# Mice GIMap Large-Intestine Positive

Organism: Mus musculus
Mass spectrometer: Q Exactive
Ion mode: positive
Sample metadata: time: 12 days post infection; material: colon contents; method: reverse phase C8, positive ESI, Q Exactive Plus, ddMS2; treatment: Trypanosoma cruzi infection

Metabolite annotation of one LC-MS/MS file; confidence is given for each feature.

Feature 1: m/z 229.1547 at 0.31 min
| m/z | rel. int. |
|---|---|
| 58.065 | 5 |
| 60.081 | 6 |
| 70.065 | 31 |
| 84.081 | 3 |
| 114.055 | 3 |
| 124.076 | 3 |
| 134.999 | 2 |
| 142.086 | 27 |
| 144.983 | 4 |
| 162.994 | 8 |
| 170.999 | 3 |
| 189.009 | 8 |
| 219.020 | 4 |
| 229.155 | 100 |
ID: Composition C11H21N2O3+; not identified further. Class: Carboxylic acids and derivatives.
Structure candidates for C11H20N2O3 [M]+, most likely first: Tmap, CC(C(=O)N1CCCC1C(=O)[O-])[N+](C)(C)C 0.30; other 0.70

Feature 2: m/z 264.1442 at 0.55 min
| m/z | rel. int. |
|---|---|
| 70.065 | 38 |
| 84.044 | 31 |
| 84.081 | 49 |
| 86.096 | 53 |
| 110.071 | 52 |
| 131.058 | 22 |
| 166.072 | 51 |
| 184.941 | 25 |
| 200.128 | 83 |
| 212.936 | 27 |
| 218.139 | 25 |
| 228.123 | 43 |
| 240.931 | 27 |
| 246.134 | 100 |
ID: Peaks explained: 246.134 C11H20NO5+, 228.123 C11H18NO4+, 200.128 C10H18NO3+, 86.096 C5H12N+, 84.081 C5H10N+, 70.065 C4H8N+. Likely formula C11H21NO6 ([M+H]+, ion C11H22NO6+). Class: Carboxylic acids and derivatives.
Structure candidates for C11H21NO6 [M+H]+, most likely first: CC(C)CC(NCC(=O)C(O)C(O)CO)C(=O)O 0.42; CC(C)CC(NCC1(O)OCC(O)C1O)C(=O)O (in silico) 0.06; CCC(C)C(NCC(=O)C(O)C(O)CO)C(=O)O 0.04; other 0.48

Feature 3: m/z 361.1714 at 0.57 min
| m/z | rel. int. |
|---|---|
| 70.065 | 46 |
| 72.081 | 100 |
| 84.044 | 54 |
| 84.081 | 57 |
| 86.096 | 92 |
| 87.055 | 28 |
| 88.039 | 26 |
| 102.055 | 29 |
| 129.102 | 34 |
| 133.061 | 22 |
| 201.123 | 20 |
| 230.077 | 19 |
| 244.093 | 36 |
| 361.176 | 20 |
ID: Fragment formulas: 86.096 C5H12N+, 72.081 C4H10N+. Likely formula C14H24N4O7 ([M+H]+, ion C14H25N4O7+).

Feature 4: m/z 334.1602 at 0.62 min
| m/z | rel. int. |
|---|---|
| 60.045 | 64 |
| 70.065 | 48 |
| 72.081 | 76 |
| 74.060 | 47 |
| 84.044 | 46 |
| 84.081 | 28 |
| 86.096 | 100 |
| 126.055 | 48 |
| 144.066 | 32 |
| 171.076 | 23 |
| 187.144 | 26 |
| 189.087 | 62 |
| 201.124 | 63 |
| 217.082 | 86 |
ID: Fragment formulas: 217.082 C8H13N2O5+, 86.096 C5H12N+, 72.081 C4H10N+. Likely formula C13H23N3O7 ([M+H]+, ion C13H24N3O7+).
Structure candidates for C13H23N3O7 [M+H]+, most likely first: Ser-Glu-Val, CC(C)C(NC(=O)C(CCC(=O)O)NC(=O)C(N)CO)C(=O)O 0.11; Glu-Val-Ser, CC(C)C(NC(=O)C(N)CCC(=O)O)C(=O)NC(CO)C(=O)O 0.03; other 0.86

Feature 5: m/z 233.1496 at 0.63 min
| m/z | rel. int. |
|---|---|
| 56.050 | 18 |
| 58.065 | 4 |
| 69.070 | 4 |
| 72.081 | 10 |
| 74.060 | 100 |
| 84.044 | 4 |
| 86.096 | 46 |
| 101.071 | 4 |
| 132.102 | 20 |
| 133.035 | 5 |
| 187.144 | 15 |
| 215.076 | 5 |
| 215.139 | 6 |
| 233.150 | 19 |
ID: Composition C10H21N2O4+; not identified further.

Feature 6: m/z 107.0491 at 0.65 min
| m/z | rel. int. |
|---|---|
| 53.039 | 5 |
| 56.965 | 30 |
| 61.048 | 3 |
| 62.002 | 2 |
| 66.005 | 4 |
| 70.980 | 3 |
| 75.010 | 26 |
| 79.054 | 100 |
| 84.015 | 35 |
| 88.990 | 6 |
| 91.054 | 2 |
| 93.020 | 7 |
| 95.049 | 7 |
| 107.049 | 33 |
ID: Composition C7H7O+; not identified further.

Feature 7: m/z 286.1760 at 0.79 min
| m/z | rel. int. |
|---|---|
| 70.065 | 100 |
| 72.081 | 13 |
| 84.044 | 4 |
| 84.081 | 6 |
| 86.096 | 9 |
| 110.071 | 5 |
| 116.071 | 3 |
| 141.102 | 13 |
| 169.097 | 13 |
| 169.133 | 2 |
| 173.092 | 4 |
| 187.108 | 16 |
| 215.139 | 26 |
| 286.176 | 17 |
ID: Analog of alanylprolyllysine (CC(N)C(=O)N1CCCC1C(=O)NC(CCCCN)C(=O)O); mass difference -29.0265, -CH3N. (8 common, 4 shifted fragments) That gives C13H23N3O4 ([M+H]+). The scaffold is a hypothesis.

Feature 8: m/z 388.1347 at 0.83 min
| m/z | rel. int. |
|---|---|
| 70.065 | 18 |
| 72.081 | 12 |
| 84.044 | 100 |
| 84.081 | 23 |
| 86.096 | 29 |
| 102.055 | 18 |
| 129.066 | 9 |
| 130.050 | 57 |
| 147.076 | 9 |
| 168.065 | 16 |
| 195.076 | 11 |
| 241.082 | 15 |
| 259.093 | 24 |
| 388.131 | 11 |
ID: Fragment formulas: 259.093 C10H15N2O6+, 130.050 C5H8NO3+, 102.055 C4H8NO2+, 86.096 C5H12N+, 84.081 C5H10N+, 84.044 C4H6NO+. Composition C15H22N3O9+; not identified further. Class: Carboxylic acids and derivatives.

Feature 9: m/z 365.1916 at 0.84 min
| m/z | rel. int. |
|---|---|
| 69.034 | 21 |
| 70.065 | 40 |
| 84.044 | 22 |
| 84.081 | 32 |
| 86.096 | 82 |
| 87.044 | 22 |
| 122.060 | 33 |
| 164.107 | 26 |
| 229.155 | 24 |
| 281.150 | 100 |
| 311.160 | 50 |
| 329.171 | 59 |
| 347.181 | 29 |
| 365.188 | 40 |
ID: Likely formula C15H28N2O8 ([M+H]+, ion C15H29N2O8+). Class: Carboxylic acids and derivatives.

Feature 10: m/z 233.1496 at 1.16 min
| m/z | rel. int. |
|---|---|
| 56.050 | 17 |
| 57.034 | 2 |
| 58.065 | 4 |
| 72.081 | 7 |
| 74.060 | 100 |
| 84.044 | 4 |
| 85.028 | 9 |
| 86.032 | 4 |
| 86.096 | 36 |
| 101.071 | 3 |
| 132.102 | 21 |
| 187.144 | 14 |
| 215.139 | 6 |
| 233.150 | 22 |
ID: Fragments: 187.144 C9H19N2O2+, 132.102 C6H14NO2+, 86.096 C5H12N+, 85.028 C4H5O2+, 74.060 C3H8NO+, 56.050 C3H6N+. Composition C10H21N2O4+; not identified further. Class: Carboxylic acids and derivatives.

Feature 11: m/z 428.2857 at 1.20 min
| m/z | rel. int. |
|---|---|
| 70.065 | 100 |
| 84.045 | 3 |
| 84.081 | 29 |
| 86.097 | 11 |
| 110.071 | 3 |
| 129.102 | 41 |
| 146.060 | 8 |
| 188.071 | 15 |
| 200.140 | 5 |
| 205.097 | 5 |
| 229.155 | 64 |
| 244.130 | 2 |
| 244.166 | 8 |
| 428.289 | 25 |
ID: Assigned ions: 229.155 C11H21N2O3+, 188.071 C11H10NO2+, 129.102 C6H13N2O+, 86.097 C5H12N+, 84.081 C5H10N+, 70.065 C4H8N+. Likely formula C20H37N5O5 ([M+H]+, ion C20H38N5O5+).

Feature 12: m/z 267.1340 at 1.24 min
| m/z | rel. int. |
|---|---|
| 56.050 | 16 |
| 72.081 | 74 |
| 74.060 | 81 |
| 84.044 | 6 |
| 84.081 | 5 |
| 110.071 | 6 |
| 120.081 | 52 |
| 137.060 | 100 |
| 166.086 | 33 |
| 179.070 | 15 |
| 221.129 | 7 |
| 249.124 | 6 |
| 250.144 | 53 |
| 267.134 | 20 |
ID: Composition C13H19N2O4+; not identified further. Class: Carboxylic acids and derivatives.

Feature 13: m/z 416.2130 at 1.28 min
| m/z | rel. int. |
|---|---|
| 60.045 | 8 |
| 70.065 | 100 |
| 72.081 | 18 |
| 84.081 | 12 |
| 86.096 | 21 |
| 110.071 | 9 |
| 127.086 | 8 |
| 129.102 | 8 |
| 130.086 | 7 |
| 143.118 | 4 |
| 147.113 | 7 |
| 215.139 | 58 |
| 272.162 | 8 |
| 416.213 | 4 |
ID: Likely formula C17H29N5O7 ([M+H]+, ion C17H30N5O7+). Class: Polypeptides.
Structure candidates for C17H29N5O7 [M+H]+, most likely first: CC(C)C(NC(=O)C1CCCN1C(=O)CNC(=O)CNC(=O)C(N)CO)C(=O)O (in silico) 0.17; CC(C)C(NC(=O)C1CCCN1C(=O)CNC(=O)C(CO)NC(=O)CN)C(=O)O (in silico) 0.05; other 0.78

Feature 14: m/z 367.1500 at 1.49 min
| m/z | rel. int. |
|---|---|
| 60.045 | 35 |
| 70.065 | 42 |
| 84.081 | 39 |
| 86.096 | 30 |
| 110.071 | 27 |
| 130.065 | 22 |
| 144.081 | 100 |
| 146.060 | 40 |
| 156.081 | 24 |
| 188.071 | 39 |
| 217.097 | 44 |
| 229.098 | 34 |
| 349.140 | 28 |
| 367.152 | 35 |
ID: Likely formula C17H22N2O7 ([M+H]+, ion C17H23N2O7+).
Structure candidates for C17H22N2O7 [M+H]+, most likely first: Tryptophan 2-C-mannoside, NC(Cc1c(C2OC(CO)C(O)C(O)C2O)[nH]c2ccccc12)C(=O)O 0.14; O=C(O)C1Cc2c([nH]c3ccccc23)C(C(O)C(O)C(O)C(O)CO)N1 0.08; 1-beta-D-Glucopyranosyl-L-tryptophan, NC(Cc1cn(C2OC(CO)C(O)C(O)C2O)c2ccccc12)C(=O)O 0.03; other 0.75

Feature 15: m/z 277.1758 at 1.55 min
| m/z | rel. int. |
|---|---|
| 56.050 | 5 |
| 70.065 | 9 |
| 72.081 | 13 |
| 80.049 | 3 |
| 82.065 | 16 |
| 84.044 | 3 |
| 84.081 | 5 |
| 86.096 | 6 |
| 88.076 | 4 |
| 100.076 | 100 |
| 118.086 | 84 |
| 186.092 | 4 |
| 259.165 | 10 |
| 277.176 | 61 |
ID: Likely formula C12H24N2O5 ([M+H]+, ion C12H25N2O5+).

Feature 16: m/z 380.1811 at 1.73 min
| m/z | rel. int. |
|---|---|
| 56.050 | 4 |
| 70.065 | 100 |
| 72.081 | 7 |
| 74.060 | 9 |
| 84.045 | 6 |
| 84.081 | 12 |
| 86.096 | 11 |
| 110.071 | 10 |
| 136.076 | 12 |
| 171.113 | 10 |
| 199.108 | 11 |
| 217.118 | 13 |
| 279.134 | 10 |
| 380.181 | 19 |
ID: Likely formula C18H25N3O6 ([M+H]+, ion C18H26N3O6+).
Structure candidates for C18H25N3O6 [M+H]+, most likely first: Tyr-Pro-Thr, CC(O)C(NC(=O)C1CCCN1C(=O)C(N)Cc1ccc(O)cc1)C(=O)O 0.49; Thr-Pro-Tyr, CC(O)C(N)C(=O)N1CCCC1C(=O)NC(Cc1ccc(O)cc1)C(=O)O 0.04; other 0.47

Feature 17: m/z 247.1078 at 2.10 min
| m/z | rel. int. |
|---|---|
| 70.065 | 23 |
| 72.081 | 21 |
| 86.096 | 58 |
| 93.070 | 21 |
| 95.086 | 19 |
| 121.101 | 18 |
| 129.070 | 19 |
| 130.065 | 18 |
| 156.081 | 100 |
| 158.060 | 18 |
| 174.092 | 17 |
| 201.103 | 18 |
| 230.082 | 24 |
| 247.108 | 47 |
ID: Composition C13H15N2O3+; not identified further.

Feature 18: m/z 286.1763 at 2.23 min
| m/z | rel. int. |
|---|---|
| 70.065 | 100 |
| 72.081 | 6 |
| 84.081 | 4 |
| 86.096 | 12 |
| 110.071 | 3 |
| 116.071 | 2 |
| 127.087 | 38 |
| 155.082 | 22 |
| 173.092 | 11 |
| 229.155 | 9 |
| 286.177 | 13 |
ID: Level 3: related to the [M+H]+ ion of diprotin A, CCC(C)C(N)C(=O)N1CCCC1C(=O)NC(C(=O)O)C(C)CC, with -C4H8 (-56.0626 Da). (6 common, 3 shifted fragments) That gives C13H23N3O4 ([M+H]+). The scaffold is a hypothesis.

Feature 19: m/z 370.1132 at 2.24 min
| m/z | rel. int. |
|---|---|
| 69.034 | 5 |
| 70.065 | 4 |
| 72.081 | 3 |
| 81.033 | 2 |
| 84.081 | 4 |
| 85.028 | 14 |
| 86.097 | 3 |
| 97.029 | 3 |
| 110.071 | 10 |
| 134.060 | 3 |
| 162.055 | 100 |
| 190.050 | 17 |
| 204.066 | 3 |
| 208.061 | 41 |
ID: Composition C16H20NO9+; not identified further.

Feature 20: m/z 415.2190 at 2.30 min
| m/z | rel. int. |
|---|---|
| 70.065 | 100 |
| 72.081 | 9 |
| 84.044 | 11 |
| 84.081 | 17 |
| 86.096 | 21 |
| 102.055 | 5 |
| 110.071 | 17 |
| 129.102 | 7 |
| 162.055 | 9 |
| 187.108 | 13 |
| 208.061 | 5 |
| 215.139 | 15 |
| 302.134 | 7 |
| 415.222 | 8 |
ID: Main product ions: 215.139 C10H19N2O3+, 187.108 C8H15N2O3+, 110.071 C5H8N3+, 86.096 C5H12N+, 84.081 C5H10N+, 70.065 C4H8N+. Likely formula C18H30N4O7 ([M+H]+, ion C18H31N4O7+).

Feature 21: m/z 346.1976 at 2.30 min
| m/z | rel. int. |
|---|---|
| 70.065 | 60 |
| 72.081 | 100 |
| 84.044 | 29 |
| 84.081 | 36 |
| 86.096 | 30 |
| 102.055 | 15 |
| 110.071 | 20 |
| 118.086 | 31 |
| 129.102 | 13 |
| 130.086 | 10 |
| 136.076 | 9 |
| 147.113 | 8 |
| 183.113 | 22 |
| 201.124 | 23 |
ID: Likely formula C15H27N3O6 ([M+H]+, ion C15H28N3O6+).

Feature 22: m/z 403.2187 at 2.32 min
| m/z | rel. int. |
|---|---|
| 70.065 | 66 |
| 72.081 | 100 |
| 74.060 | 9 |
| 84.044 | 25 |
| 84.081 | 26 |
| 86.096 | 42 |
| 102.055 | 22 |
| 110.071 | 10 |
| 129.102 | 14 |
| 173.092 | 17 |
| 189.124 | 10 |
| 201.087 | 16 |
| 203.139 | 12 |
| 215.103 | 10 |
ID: Assigned ions: 86.096 C5H12N+, 84.081 C5H10N+, 72.081 C4H10N+, 70.065 C4H8N+. Likely formula C17H30N4O7 ([M+H]+, ion C17H31N4O7+).

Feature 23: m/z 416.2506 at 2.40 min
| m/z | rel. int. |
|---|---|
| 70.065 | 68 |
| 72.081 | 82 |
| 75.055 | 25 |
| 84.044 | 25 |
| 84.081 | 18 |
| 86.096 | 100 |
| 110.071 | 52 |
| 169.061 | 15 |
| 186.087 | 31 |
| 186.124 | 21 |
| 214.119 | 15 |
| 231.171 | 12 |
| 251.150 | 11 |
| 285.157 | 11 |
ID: Likely formula C18H33N5O6 ([M+H]+, ion C18H34N5O6+).

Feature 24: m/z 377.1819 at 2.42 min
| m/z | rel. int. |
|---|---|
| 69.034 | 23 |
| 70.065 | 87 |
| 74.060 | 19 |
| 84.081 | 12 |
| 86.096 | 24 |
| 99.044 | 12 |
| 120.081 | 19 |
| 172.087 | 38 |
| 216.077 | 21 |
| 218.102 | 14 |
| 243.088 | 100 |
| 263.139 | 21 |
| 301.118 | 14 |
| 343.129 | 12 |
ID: Best formula C18H24N4O5 as [M+H]+; not identified further.

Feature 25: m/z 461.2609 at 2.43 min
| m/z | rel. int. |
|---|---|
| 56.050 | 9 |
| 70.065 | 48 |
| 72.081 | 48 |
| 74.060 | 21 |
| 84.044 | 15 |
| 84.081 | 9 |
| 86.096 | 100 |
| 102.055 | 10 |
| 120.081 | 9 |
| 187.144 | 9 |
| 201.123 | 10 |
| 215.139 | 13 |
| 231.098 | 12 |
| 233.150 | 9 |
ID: Likely formula C20H36N4O8 ([M+H]+, ion C20H37N4O8+).

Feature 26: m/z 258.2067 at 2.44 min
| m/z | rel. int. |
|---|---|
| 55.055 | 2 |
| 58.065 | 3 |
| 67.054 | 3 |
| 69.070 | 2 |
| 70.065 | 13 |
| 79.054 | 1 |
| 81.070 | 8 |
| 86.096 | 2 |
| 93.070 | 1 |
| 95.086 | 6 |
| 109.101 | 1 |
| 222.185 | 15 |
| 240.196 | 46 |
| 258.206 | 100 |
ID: Main product ions: 240.196 C14H26NO2+, 222.185 C14H24NO+, 95.086 C7H11+, 81.070 C6H9+, 70.065 C4H8N+, 67.054 C5H7+. Likely formula C14H27NO3 ([M+H]+, ion C14H28NO3+). Class: Fatty Acyls.
Structure candidates for C14H27NO3 [M+H]+, most likely first: CC1NC(CCCCCCCC(=O)O)CCC1O 0.46; other 0.54

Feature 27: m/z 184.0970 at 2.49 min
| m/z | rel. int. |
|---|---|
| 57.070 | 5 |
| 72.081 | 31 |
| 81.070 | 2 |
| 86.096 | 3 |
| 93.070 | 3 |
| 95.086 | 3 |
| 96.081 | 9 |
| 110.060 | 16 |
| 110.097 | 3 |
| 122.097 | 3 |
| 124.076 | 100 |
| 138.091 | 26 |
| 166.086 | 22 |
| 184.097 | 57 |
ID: Fragment formulas: 138.091 C8H12NO+, 124.076 C7H10NO+, 72.081 C4H10N+. Likely formula C9H13NO3 ([M+H]+, ion C9H14NO3+).
Structure candidates for C9H13NO3 [M+H]+, most likely first: CC1(C)OC(=O)C2C(=O)NCCC21 0.07; O=C(O)CC12CCCN1C(=O)CC2 (in silico) 0.04; other 0.89

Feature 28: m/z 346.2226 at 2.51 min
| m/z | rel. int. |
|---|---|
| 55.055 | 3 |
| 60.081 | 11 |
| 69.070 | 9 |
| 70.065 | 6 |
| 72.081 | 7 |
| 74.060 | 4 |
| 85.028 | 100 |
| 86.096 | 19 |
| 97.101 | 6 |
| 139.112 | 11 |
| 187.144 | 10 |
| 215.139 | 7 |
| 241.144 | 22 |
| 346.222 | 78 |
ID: Level 3: CAR 10:1;O2 | C17H31NO6 | [M+H]+. Only the carbons, unsaturation and extra oxygens of the chain are known.

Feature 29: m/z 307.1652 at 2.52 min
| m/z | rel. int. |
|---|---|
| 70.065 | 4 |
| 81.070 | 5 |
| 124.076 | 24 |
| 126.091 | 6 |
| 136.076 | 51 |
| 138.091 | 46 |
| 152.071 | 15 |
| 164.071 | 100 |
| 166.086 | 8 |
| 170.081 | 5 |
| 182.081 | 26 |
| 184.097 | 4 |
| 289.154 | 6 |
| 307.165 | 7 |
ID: Assigned ions: 182.081 C9H12NO3+, 164.071 C9H10NO2+, 138.091 C8H12NO+, 136.076 C8H10NO+. Ion formula probably C16H23N2O4+.

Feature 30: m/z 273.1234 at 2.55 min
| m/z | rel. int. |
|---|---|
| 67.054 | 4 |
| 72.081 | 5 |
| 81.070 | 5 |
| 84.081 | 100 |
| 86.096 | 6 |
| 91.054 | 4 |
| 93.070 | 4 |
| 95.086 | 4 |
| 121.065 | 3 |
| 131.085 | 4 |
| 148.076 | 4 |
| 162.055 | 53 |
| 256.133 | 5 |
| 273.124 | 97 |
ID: Ion formula probably C15H17N2O3+.
Structure candidates for C15H16N2O3 [M+H]+, most likely first: N-(2-oxochromen-6-yl)piperidine-2-carboxamide, O=C(Nc1ccc2oc(=O)ccc2c1)C1CCCCN1 0.07; 1-oxo-2-[(3S)-2-oxoazepan-3-yl]-3H-isoindole-4-carbaldehyde, O=Cc1cccc2c1CN(C1CCCCNC1=O)C2=O 0.04; 4-methyl-2-[(3S)-2-oxoazepan-3-yl]isoindole-1,3-dione, Cc1cccc2c1C(=O)N(C1CCCCNC1=O)C2=O 0.03; other 0.86

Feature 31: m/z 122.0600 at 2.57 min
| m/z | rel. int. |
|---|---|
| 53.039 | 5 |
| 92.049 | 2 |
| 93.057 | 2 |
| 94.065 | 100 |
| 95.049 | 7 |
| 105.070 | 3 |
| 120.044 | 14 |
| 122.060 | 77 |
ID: Likely formula C7H7NO ([M+H]+, ion C7H8NO+). Class: Benzene and substituted derivatives.
Structure candidates for C7H7NO [M+H]+, most likely first: Formanilide, O=CNc1ccccc1 0.42; 4-Aminobenzaldehyde, Nc1ccc(C=O)cc1 0.12; other 0.46

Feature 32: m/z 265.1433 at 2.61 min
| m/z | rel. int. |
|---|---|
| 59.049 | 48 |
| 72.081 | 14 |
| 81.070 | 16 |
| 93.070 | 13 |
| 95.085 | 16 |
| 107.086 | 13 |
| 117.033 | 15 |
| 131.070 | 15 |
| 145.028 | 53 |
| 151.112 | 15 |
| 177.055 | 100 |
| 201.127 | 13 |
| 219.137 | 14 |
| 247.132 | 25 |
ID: Fragment formulas: 247.132 C15H19O3+, 177.055 C10H9O3+, 145.028 C9H5O2+, 59.049 C3H7O+. Composition C15H21O4+; not identified further.

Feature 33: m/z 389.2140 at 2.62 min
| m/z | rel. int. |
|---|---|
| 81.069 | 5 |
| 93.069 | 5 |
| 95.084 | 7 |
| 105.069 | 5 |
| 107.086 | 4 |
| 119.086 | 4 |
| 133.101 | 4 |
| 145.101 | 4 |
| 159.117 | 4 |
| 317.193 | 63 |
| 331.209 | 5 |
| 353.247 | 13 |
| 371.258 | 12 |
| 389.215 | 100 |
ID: Likely formula C17H34O8 ([M+Na]+, ion C17H34NaO8+). Another ion of the same compound would help confirm this.
